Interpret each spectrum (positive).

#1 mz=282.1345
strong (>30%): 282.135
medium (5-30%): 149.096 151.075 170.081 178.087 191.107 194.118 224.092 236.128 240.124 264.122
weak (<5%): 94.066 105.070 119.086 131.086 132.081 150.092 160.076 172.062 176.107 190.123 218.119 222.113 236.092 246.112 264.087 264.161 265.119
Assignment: C14H20NO5+; most likely C14H19NO5 as [M+H]+. No structure assigned. Class: Carboxylic acids and derivatives. Elutes at 83 s.
Candidates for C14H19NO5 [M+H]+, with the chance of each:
  CC(=O)C=CC=C(C)C1CNC(C(=O)O)C1CC(=O)O (in silico): 0.22
  none of these: 0.78
Annotated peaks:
  m/z 282.135 C14H20NO5+ (precursor)
  m/z 246.112 C14H16NO3+ (loss of 2 H2O)
  m/z 240.124 C12H18NO4+ (loss of C2H2O)
  m/z 236.128 C13H18NO3+ (loss of CH2O2)
  m/z 236.092 C12H14NO4+ (loss of C2H6O)
  m/z 224.092 C11H14NO4+ (loss of C3H6O)
  m/z 222.113 C12H16NO3+ (loss of C2H4O2)
  m/z 218.119 C13H16NO2+ (loss of CH2O2 + H2O)
  m/z 194.118 C11H16NO2+ (loss of C3H4O3)
  m/z 191.107 C12H15O2+ (loss of C2H5NO3)
  m/z 190.123 C12H16NO+ (loss of C2H4O4)
  m/z 178.087 C10H12NO2+ (loss of C4H8O3)
  m/z 176.107 C11H14NO+ (loss of C3H6O4)
  m/z 172.062 C7H10NO4+ (loss of C7H10O)
  m/z 170.081 C8H12NO3+ (loss of C6H8O2)
  m/z 160.076 C10H10NO+ (loss of C4H10O4)
  m/z 151.075 C9H11O2+ (loss of C5H9NO3)
  m/z 150.092 C9H12NO+ (loss of C5H8O4)
  m/z 149.096 C10H13O+ (loss of C4H7NO4)
  m/z 132.081 C9H10N+ (loss of C5H10O5)
  m/z 131.086 C10H11+ (loss of C4H9NO5)
  m/z 119.086 C9H11+ (loss of C5H9NO5)
  m/z 105.070 C8H9+ (loss of C6H11NO5)
  m/z 94.066 C6H8N+ (loss of C8H12O5)

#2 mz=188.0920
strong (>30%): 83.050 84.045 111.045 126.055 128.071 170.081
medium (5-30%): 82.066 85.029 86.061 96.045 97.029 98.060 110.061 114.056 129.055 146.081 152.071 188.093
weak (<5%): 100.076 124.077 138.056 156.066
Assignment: Composition C8H14NO4+; not identified further. Class: Organooxygen compounds. Elutes at 41 s.
Annotated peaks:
  m/z 188.093 C8H14NO4+ (precursor)
  m/z 170.081 C8H12NO3+ (loss of H2O)
  m/z 152.071 C8H10NO2+ (loss of 2 H2O)
  m/z 146.081 C6H12NO3+ (loss of C2H2O)
  m/z 129.055 C6H9O3+ (loss of C2H5NO)
  m/z 128.071 C6H10NO2+ (loss of C2H4O2)
  m/z 126.055 C6H8NO2+ (loss of C2H6O2)
  m/z 114.056 C5H8NO2+ (loss of C3H6O2)
  m/z 111.045 C6H7O2+ (loss of C2H7NO2)
  m/z 110.061 C6H8NO+ (loss of C2H6O3)
  m/z 100.076 C5H10NO+ (loss of C3H4O3)
  m/z 98.060 C5H8NO+ (loss of C3H6O3)
  m/z 97.029 C5H5O2+ (loss of C3H9NO2)
  m/z 96.045 C5H6NO+ (loss of C3H8O3)
  m/z 86.061 C4H8NO+ (loss of C4H6O3)
  m/z 85.029 C4H5O2+ (loss of C4H9NO2)
  m/z 84.045 C4H6NO+ (loss of C4H8O3)
  m/z 83.050 C5H7O+ (loss of C3H7NO3)
  m/z 82.066 C5H8N+ (loss of C3H6O4)

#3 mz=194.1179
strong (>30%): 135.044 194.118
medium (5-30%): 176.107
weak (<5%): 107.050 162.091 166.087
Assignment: C11H16NO2+; most likely C11H15NO2 as [M+H]+. No structure assigned. Elutes at 109 s.
Candidates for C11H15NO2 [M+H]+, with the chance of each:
  2-phenyl-2-(propylamino)acetic acid, CCCNC(C(=O)O)c1ccccc1: 0.14
  2-phenyl-2-(trimethylazaniumyl)acetate, C[N+](C)(C)C(C(=O)[O-])c1ccccc1: 0.07
  none of these: 0.79
Annotated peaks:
  m/z 194.118 C11H16NO2+ (precursor)
  m/z 176.107 C11H14NO+ (loss of H2O)
  m/z 135.044 C8H7O2+ (loss of C3H9N)
  m/z 107.050 C7H7O+ (loss of C4H9NO)

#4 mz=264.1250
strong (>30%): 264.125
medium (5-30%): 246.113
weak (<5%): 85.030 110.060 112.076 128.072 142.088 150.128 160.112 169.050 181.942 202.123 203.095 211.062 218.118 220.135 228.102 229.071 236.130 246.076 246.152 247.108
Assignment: Composition C14H18NO4+; not identified further. Elutes at 74 s.
Annotated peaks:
  m/z 264.125 C14H18NO4+ (precursor)
  m/z 246.113 C14H16NO3+ (loss of H2O)
  m/z 236.130 C13H18NO3+ (loss of CO)
  m/z 228.102 C14H14NO2+ (loss of 2 H2O)
  m/z 220.135 C13H18NO2+ (loss of CO2)
  m/z 218.118 C13H16NO2+ (loss of CH2O2)
  m/z 202.123 C13H16NO+ (loss of CH2O3)
  m/z 169.050 C8H9O4+ (loss of C6H9N)
  m/z 160.112 C11H14N+ (loss of C3H4O4)
  m/z 150.128 C10H16N+ (loss of C4H2O4)
  m/z 142.088 C7H12NO2+ (loss of C7H6O2)
  m/z 128.072 C6H10NO2+ (loss of C8H8O2)
  m/z 112.076 C6H10NO+ (loss of C8H8O3)
  m/z 110.060 C6H8NO+ (loss of C8H10O3)
  m/z 85.030 C4H5O2+ (loss of C10H13NO2)

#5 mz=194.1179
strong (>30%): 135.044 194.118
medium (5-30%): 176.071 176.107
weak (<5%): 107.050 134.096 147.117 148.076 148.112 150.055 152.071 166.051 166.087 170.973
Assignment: C11H16NO2+; most likely C11H15NO2 as [M+H]+. No structure assigned. Elutes at 71 s.
Candidates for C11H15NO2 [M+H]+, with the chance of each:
  2-phenyl-2-(propylamino)acetic acid, CCCNC(C(=O)O)c1ccccc1: 0.14
  2-phenyl-2-(trimethylazaniumyl)acetate, C[N+](C)(C)C(C(=O)[O-])c1ccccc1: 0.07
  none of these: 0.79
Annotated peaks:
  m/z 194.118 C11H16NO2+ (precursor)
  m/z 176.107 C11H14NO+ (loss of H2O)
  m/z 150.055 C8H8NO2+ (loss of C3H8)
  m/z 148.112 C10H14N+ (loss of CH2O2)
  m/z 148.076 C9H10NO+ (loss of C2H6O)
  m/z 135.044 C8H7O2+ (loss of C3H9N)
  m/z 107.050 C7H7O+ (loss of C4H9NO)

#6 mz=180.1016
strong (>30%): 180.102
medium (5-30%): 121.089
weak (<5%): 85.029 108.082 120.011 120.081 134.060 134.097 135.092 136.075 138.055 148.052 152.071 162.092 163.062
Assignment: C10H14NO2+; most likely C10H13NO2 as [M+H]+. No structure assigned. Elutes at 48 s.
Annotated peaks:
  m/z 180.102 C10H14NO2+ (precursor)
  m/z 162.092 C10H12NO+ (loss of H2O)
  m/z 152.071 C8H10NO2+ (loss of C2H4)
  m/z 138.055 C7H8NO2+ (loss of C3H6)
  m/z 136.075 C8H10NO+ (loss of C2H4O)
  m/z 134.097 C9H12N+ (loss of CH2O2)
  m/z 134.060 C8H8NO+ (loss of C2H6O)
  m/z 121.089 C8H11N+•
  m/z 120.081 C8H10N+ (loss of C2H4O2)
  m/z 108.082 C7H10N+ (loss of C3H4O2)
  m/z 85.029 C4H5O2+ (loss of C6H9N)

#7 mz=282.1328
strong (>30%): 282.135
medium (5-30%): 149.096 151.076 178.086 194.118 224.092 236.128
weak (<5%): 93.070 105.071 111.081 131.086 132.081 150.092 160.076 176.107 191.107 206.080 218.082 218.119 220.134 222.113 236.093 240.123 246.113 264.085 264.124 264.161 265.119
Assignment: C14H20NO5+; most likely C14H19NO5 as [M+H]+. No structure assigned. Elutes at 90 s.
Candidates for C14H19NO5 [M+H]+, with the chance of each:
  CC(=O)C=CC=C(C)C1CNC(C(=O)O)C1CC(=O)O (in silico): 0.22
  none of these: 0.78
Annotated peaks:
  m/z 282.135 C14H20NO5+ (precursor)
  m/z 264.124 C14H18NO4+ (loss of H2O)
  m/z 246.113 C14H16NO3+ (loss of 2 H2O)
  m/z 240.123 C12H18NO4+ (loss of C2H2O)
  m/z 236.128 C13H18NO3+ (loss of CH2O2)
  m/z 236.093 C12H14NO4+ (loss of C2H6O)
  m/z 224.092 C11H14NO4+ (loss of C3H6O)
  m/z 222.113 C12H16NO3+ (loss of C2H4O2)
  m/z 220.134 C13H18NO2+ (loss of CH2O3)
  m/z 218.119 C13H16NO2+ (loss of CH2O2 + H2O)
  m/z 218.082 C12H12NO3+ (loss of C2H8O2)
  m/z 194.118 C11H16NO2+ (loss of C3H4O3)
  m/z 191.107 C12H15O2+ (loss of C2H5NO3)
  m/z 178.086 C10H12NO2+ (loss of C4H8O3)
  m/z 176.107 C11H14NO+ (loss of C3H6O4)
  m/z 160.076 C10H10NO+ (loss of C4H10O4)
  m/z 151.076 C9H11O2+ (loss of C5H9NO3)
  m/z 150.092 C9H12NO+ (loss of C5H8O4)
  m/z 149.096 C10H13O+ (loss of C4H7NO4)
  m/z 132.081 C9H10N+ (loss of C5H10O5)
  m/z 131.086 C10H11+ (loss of C4H9NO5)
  m/z 111.081 C7H11O+ (loss of C7H9NO4)
  m/z 105.071 C8H9+ (loss of C6H11NO5)
  m/z 93.070 C7H9+ (loss of C7H11NO5)

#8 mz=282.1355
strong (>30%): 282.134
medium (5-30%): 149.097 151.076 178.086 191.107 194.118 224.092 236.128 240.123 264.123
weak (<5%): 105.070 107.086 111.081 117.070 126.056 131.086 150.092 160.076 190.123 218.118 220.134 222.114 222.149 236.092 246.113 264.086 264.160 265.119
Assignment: C14H20NO5+; most likely C14H19NO5 as [M+H]+. No structure assigned. Elutes at 89 s.
Annotated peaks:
  m/z 282.134 C14H20NO5+ (precursor)
  m/z 264.123 C14H18NO4+ (loss of H2O)
  m/z 246.113 C14H16NO3+ (loss of 2 H2O)
  m/z 240.123 C12H18NO4+ (loss of C2H2O)
  m/z 236.128 C13H18NO3+ (loss of CH2O2)
  m/z 236.092 C12H14NO4+ (loss of C2H6O)
  m/z 224.092 C11H14NO4+ (loss of C3H6O)
  m/z 222.114 C12H16NO3+ (loss of C2H4O2)
  m/z 220.134 C13H18NO2+ (loss of CH2O3)
  m/z 218.118 C13H16NO2+ (loss of CH2O2 + H2O)
  m/z 194.118 C11H16NO2+ (loss of C3H4O3)
  m/z 191.107 C12H15O2+ (loss of C2H5NO3)
  m/z 190.123 C12H16NO+ (loss of C2H4O4)
  m/z 178.086 C10H12NO2+ (loss of C4H8O3)
  m/z 160.076 C10H10NO+ (loss of C4H10O4)
  m/z 151.076 C9H11O2+ (loss of C5H9NO3)
  m/z 150.092 C9H12NO+ (loss of C5H8O4)
  m/z 149.097 C10H13O+ (loss of C4H7NO4)
  m/z 131.086 C10H11+ (loss of C4H9NO5)
  m/z 126.056 C6H8NO2+ (loss of C8H12O3)
  m/z 117.070 C9H9+ (loss of C5H11NO5)
  m/z 111.081 C7H11O+ (loss of C7H9NO4)
  m/z 107.086 C8H11+ (loss of C6H9NO5)
  m/z 105.070 C8H9+ (loss of C6H11NO5)

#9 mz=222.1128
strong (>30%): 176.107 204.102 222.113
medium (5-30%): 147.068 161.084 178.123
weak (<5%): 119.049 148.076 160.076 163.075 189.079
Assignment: C12H16NO3+; most likely C12H15NO3 as [M+H]+. No structure assigned. Elutes at 114 s.
Annotated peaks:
  m/z 222.113 C12H16NO3+ (precursor)
  m/z 204.102 C12H14NO2+ (loss of H2O)
  m/z 178.123 C11H16NO+ (loss of CO2)
  m/z 176.107 C11H14NO+ (loss of CH2O2)
  m/z 161.084 C10H11NO+•
  m/z 147.068 C9H9NO+•

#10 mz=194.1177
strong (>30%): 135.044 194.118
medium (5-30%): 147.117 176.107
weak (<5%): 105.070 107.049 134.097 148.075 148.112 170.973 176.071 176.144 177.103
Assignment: C11H16NO2+; most likely C11H15NO2 as [M+H]+. No structure assigned. Elutes at 66 s.
Candidates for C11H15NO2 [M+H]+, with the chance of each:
  2-phenyl-2-(propylamino)acetic acid, CCCNC(C(=O)O)c1ccccc1: 0.14
  2-phenyl-2-(trimethylazaniumyl)acetate, C[N+](C)(C)C(C(=O)[O-])c1ccccc1: 0.07
  none of these: 0.79
Annotated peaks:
  m/z 194.118 C11H16NO2+ (precursor)
  m/z 176.107 C11H14NO+ (loss of H2O)
  m/z 148.112 C10H14N+ (loss of CH2O2)
  m/z 148.075 C9H10NO+ (loss of C2H6O)
  m/z 135.044 C8H7O2+ (loss of C3H9N)
  m/z 107.049 C7H7O+ (loss of C4H9NO)

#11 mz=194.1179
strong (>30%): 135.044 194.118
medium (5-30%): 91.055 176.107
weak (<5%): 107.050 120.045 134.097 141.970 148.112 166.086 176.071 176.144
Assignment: Composition C11H16NO2+; not identified further. Elutes at 94 s.
Annotated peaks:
  m/z 194.118 C11H16NO2+ (precursor)
  m/z 176.107 C11H14NO+ (loss of H2O)
  m/z 166.086 C9H12NO2+ (loss of C2H4)
  m/z 135.044 C8H7O2+ (loss of C3H9N)
  m/z 107.050 C7H7O+ (loss of C4H9NO)
  m/z 91.055 C7H7+ (loss of C4H9NO2)

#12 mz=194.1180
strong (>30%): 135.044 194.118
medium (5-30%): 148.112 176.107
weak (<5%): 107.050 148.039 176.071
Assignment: C11H16NO2+; most likely C11H15NO2 as [M+H]+. No structure assigned. Elutes at 104 s.
Candidates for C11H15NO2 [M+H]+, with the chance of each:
  2-phenyl-2-(propylamino)acetic acid, CCCNC(C(=O)O)c1ccccc1: 0.14
  2-phenyl-2-(trimethylazaniumyl)acetate, C[N+](C)(C)C(C(=O)[O-])c1ccccc1: 0.07
  none of these: 0.79
Annotated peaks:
  m/z 194.118 C11H16NO2+ (precursor)
  m/z 176.107 C11H14NO+ (loss of H2O)
  m/z 148.112 C10H14N+ (loss of CH2O2)
  m/z 135.044 C8H7O2+ (loss of C3H9N)
  m/z 107.050 C7H7O+ (loss of C4H9NO)

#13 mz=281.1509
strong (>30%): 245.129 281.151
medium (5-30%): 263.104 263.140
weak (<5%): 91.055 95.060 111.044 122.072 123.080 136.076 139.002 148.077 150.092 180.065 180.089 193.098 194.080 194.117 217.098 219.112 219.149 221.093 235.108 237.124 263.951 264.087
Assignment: Composition C14H21N2O4+; not identified further. Elutes at 68 s.
Annotated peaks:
  m/z 281.151 C14H21N2O4+ (precursor)
  m/z 263.140 C14H19N2O3+ (loss of H2O)
  m/z 245.129 C14H17N2O2+ (loss of 2 H2O)
  m/z 237.124 C12H17N2O3+ (loss of C2H4O)
  m/z 235.108 C12H15N2O3+ (loss of C2H6O)
  m/z 221.093 C11H13N2O3+ (loss of C3H8O)
  m/z 136.076 C8H10NO+ (loss of C6H11NO3)

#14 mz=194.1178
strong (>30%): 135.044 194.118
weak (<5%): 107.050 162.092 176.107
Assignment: Composition C11H16NO2+; not identified further. Elutes at 53 s.
Annotated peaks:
  m/z 194.118 C11H16NO2+ (precursor)
  m/z 176.107 C11H14NO+ (loss of H2O)
  m/z 135.044 C8H7O2+ (loss of C3H9N)
  m/z 107.050 C7H7O+ (loss of C4H9NO)

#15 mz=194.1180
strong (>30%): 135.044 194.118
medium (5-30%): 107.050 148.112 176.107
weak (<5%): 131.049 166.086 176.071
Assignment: C11H16NO2+; most likely C11H15NO2 as [M+H]+. No structure assigned. Elutes at 99 s.
Candidates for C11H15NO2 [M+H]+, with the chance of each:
  2-phenyl-2-(propylamino)acetic acid, CCCNC(C(=O)O)c1ccccc1: 0.14
  2-phenyl-2-(trimethylazaniumyl)acetate, C[N+](C)(C)C(C(=O)[O-])c1ccccc1: 0.07
  none of these: 0.79
Annotated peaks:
  m/z 194.118 C11H16NO2+ (precursor)
  m/z 176.107 C11H14NO+ (loss of H2O)
  m/z 166.086 C9H12NO2+ (loss of C2H4)
  m/z 148.112 C10H14N+ (loss of CH2O2)
  m/z 135.044 C8H7O2+ (loss of C3H9N)
  m/z 107.050 C7H7O+ (loss of C4H9NO)

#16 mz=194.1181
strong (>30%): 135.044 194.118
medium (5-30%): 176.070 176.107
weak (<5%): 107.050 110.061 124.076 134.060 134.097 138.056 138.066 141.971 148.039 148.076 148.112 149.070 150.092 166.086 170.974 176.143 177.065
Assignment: C11H16NO2+; most likely C11H15NO2 as [M+H]+. No structure assigned. Elutes at 58 s.
Candidates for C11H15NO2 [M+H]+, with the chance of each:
  2-phenyl-2-(propylamino)acetic acid, CCCNC(C(=O)O)c1ccccc1: 0.13
  2-phenyl-2-(trimethylazaniumyl)acetate, C[N+](C)(C)C(C(=O)[O-])c1ccccc1: 0.07
  none of these: 0.80
Annotated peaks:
  m/z 194.118 C11H16NO2+ (precursor)
  m/z 176.107 C11H14NO+ (loss of H2O)
  m/z 148.112 C10H14N+ (loss of CH2O2)
  m/z 148.076 C9H10NO+ (loss of C2H6O)
  m/z 135.044 C8H7O2+ (loss of C3H9N)
  m/z 107.050 C7H7O+ (loss of C4H9NO)

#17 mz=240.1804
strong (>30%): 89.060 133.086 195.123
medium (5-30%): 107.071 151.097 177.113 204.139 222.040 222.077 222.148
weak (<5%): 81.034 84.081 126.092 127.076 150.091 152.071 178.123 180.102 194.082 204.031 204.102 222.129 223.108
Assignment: C10H26NO5+; most likely C10H22O5 as [M+NH4]+. No structure assigned. Class: Organooxygen compounds. Elutes at 82 s.
Candidates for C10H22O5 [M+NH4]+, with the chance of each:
  3,6,9,12-Tetraoxatetradecan-1-ol, CCOCCOCCOCCOCCO: 0.43
  none of these: 0.57
Annotated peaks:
  m/z 195.123 C8H19O5+ (loss of C2H7N)
  m/z 177.113 C8H17O4+ (loss of C2H9NO)
  m/z 151.097 C6H15O4+ (loss of C4H11NO)
  m/z 107.071 C4H11O3+ (loss of C6H15NO2)
  m/z 89.060 C4H9O2+ (loss of C6H17NO3)

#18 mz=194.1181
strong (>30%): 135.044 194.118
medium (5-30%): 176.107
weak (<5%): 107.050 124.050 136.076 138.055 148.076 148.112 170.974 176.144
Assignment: Composition C11H16NO2+; not identified further. Elutes at 84 s.
Annotated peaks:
  m/z 194.118 C11H16NO2+ (precursor)
  m/z 176.107 C11H14NO+ (loss of H2O)
  m/z 148.112 C10H14N+ (loss of CH2O2)
  m/z 138.055 C7H8NO2+ (loss of C4H8)
  m/z 135.044 C8H7O2+ (loss of C3H9N)
  m/z 107.050 C7H7O+ (loss of C4H9NO)

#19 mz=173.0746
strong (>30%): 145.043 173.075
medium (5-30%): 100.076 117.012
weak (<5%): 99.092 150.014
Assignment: C7H13N2OS+; most likely C7H12N2OS as [M+H]+. No structure assigned. Elutes at 87 s.
Candidates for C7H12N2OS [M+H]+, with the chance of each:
  3-ethyl-2-ethylimino-1,3-thiazolidin-4-one, CCN=C1SCC(=O)N1CC: 0.13
  1,3-diethyl-2-sulfanylideneimidazolidin-4-one, CCN1CC(=O)N(CC)C1=S: 0.09
  none of these: 0.78
Annotated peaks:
  m/z 173.075 C7H13N2OS+ (precursor)
  m/z 145.043 C5H9N2OS+ (loss of C2H4)
  m/z 117.012 C3H5N2OS+ (loss of C4H8)
  m/z 100.076 C5H10NO+ (loss of C2H3NS)

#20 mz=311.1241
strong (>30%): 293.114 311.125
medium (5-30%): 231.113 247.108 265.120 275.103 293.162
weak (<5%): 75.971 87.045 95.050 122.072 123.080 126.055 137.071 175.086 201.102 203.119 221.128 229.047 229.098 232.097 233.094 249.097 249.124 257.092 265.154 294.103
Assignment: C14H19N2O6+; most likely C14H18N2O6 as [M+H]+. No structure assigned. Elutes at 56 s.
Candidates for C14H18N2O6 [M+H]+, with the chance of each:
  O=C(O)CCCNC1=CC(=O)C(NCCCC(=O)O)=CC1=O: 0.14
  O=C(O)CCCCNC=CC1=CC(C(=O)O)=NC(C(=O)O)C1 (in silico): 0.06
  none of these: 0.80
Annotated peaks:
  m/z 311.125 C14H19N2O6+ (precursor)
  m/z 293.114 C14H17N2O5+ (loss of H2O)
  m/z 275.103 C14H15N2O4+ (loss of 2 H2O)
  m/z 265.120 C13H17N2O4+ (loss of CH2O2)
  m/z 257.092 C14H13N2O3+ (loss of 3 H2O)
  m/z 249.124 C13H17N2O3+ (loss of CH2O3)
  m/z 247.108 C13H15N2O3+ (loss of CH2O2 + H2O)
  m/z 233.094 C12H13N2O3+ (loss of C2H6O3)
  m/z 231.113 C13H15N2O2+ (loss of CH4O4)
  m/z 229.098 C13H13N2O2+ (loss of CH6O4)
  m/z 229.047 C8H9N2O6+ (loss of C6H10)
  m/z 203.119 C12H15N2O+ (loss of C2H4O5)

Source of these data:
Listed for the study as a whole: Drosophila, Pheidole megacephala, Stachytarpheta cayennensis, Colpomenia sinuosa
Acquired on: Q Exactive
Material: seawater dissolved organic matter
Method: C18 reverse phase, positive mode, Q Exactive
Extract: methanol (100%)
Latitude and longitude as deposited: 21.65 N, 158.07 W
Project: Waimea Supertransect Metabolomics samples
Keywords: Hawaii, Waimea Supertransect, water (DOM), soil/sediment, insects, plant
